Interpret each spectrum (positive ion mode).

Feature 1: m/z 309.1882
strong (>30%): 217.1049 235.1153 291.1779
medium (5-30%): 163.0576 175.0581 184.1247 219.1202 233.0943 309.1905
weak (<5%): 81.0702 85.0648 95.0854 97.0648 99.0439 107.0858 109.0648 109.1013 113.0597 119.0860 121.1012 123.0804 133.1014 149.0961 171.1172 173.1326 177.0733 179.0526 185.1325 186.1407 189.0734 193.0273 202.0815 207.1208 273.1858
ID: Level 4: C18H28O2S | [M+H]+. Observed at 8.0 min.
Peak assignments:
  309.1905 = C18H29O2S+ precursor
  291.1779 = C18H27OS+ (loss of H2O)
  235.1153 = C14H19OS+ (loss of C4H10O)
  219.1202 = C14H19S+ (loss of C4H10O2)
  207.1208 = C13H19S+ (loss of C5H10O2)
  179.0526 = C10H11OS+ (loss of C8H18O)
  163.0576 = C10H11S+ (loss of C8H18O2)
  107.0858 = C8H11+

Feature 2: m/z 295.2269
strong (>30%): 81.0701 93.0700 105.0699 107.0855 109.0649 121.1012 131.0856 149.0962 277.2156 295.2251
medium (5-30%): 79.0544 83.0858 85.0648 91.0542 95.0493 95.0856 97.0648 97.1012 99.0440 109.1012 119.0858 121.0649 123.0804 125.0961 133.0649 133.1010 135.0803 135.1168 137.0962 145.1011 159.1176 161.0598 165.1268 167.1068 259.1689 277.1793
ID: Unassigned. Observed at 8.4 min.

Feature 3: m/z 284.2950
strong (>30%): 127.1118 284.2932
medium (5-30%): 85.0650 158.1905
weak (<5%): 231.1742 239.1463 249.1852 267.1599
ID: Composition C18H38NO+; not identified further. Observed at 8.5 min.
Peak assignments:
  284.2932 = C18H38NO+ precursor
  158.1905 = C10H24N+ (loss of C8H14O)
  127.1118 = C8H15O+ (loss of C10H23N)
  85.0650 = C5H9O+ (loss of C13H29N)

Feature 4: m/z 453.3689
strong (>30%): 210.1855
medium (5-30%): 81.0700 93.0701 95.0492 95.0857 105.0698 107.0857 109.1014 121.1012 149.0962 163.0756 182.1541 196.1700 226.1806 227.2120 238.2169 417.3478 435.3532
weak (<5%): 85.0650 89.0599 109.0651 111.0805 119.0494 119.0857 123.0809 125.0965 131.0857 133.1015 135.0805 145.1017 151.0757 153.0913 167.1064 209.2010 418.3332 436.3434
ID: Best ion formula, uncertain: C26H49N2O4+. Observed at 9.9 min.
Peak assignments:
  417.3478 = C26H45N2O2+ (loss of 2 H2O)
  238.2169 = C15H28NO+
  227.2120 = C13H27N2O+
  226.1806 = C13H24NO2+
  210.1855 = C13H24NO+
  209.2010 = C13H25N2+
  196.1700 = C12H22NO+
  182.1541 = C11H20NO+
  163.0756 = C10H11O2+
  149.0962 = C10H13O+
  135.0805 = C9H11O+
  131.0857 = C10H11+
  123.0809 = C8H11O+
  121.1012 = C9H13+
  109.1014 = C8H13+
  109.0651 = C7H9O+
  107.0857 = C8H11+
  105.0698 = C8H9+
  95.0857 = C7H11+
  95.0492 = C6H7O+
  93.0701 = C7H9+
  85.0650 = C5H9O+
  81.0700 = C6H9+

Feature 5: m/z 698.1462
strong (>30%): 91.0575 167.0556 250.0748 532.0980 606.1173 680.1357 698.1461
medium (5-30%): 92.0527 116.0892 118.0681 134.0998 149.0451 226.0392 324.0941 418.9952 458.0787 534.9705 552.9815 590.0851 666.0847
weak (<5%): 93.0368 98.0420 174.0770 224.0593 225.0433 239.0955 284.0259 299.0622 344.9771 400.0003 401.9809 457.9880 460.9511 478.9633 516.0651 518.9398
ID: Level 4: C26H30F3N3O14S | [M+H]+. Observed at 10.4 min.
Peak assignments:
  698.1461 = C26H31F3N3O14S+ precursor
  680.1357 = C26H29F3N3O13S+ (loss of H2O)
  606.1173 = C23H23F3N3O13+ (loss of C3H8OS)
  516.0651 = C23H13F3N3O8+ (loss of C3H18O6S)
  458.0787 = C12H22F2NO13S+
  400.0003 = C8H12F2NO13S+
  250.0748 = C9H16NO5S+
  226.0392 = C6H12NO6S+
  167.0556 = C5H11O6+
  149.0451 = C5H9O5+
  134.0998 = C6H16NS+
  118.0681 = C5H12NS+
  93.0368 = C3H9OS+
  92.0527 = C3H10NS+
  91.0575 = C4H11S+

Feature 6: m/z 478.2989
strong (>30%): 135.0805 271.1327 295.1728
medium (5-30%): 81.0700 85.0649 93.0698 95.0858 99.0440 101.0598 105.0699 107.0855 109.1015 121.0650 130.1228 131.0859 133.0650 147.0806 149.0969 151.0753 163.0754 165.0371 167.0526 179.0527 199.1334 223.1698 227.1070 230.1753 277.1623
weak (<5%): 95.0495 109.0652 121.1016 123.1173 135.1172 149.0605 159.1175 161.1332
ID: Best ion formula, uncertain: C27H44NO4S+. Observed at 10.9 min.
Peak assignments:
  295.1728 = C17H27O2S+ (loss of C10H17NO2)
  277.1623 = C17H25OS+
  271.1327 = C17H19O3+
  230.1753 = C12H24NO3+
  227.1070 = C15H15O2+
  223.1698 = C14H23O2+
  199.1334 = C11H19O3+
  179.0527 = C10H11OS+
  167.0526 = C9H11OS+
  165.0371 = C9H9OS+
  163.0754 = C10H11O2+
  161.1332 = C12H17+
  159.1175 = C12H15+
  151.0753 = C9H11O2+
  149.0969 = C10H13O+
  149.0605 = C9H9O2+
  147.0806 = C10H11O+
  135.1172 = C10H15+
  135.0805 = C9H11O+
  133.0650 = C9H9O+
  131.0859 = C10H11+
  130.1228 = C7H16NO+
  123.1173 = C9H15+
  121.1016 = C9H13+
  121.0650 = C8H9O+
  109.1015 = C8H13+
  109.0652 = C7H9O+
  107.0855 = C8H11+
  105.0699 = C8H9+
  101.0598 = C5H9O2+
  99.0440 = C5H7O2+
  95.0858 = C7H11+
  95.0495 = C6H7O+
  93.0698 = C7H9+
  85.0649 = C5H9O+
  81.0700 = C6H9+

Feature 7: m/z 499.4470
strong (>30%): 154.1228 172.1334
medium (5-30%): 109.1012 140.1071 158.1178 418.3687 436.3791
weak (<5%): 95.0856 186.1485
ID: Composition C29H59N2O4+; not identified further. Observed at 11.5 min.
Peak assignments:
  436.3791 = C27H50NO3+ (loss of C2H9NO)
  418.3687 = C27H48NO2+ (loss of C2H11NO2)
  172.1334 = C9H18NO2+
  158.1178 = C8H16NO2+
  154.1228 = C9H16NO+
  140.1071 = C8H14NO+
  109.1012 = C8H13+

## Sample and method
Source given for the study: environmental samples
MS platform: Q Exactive
Study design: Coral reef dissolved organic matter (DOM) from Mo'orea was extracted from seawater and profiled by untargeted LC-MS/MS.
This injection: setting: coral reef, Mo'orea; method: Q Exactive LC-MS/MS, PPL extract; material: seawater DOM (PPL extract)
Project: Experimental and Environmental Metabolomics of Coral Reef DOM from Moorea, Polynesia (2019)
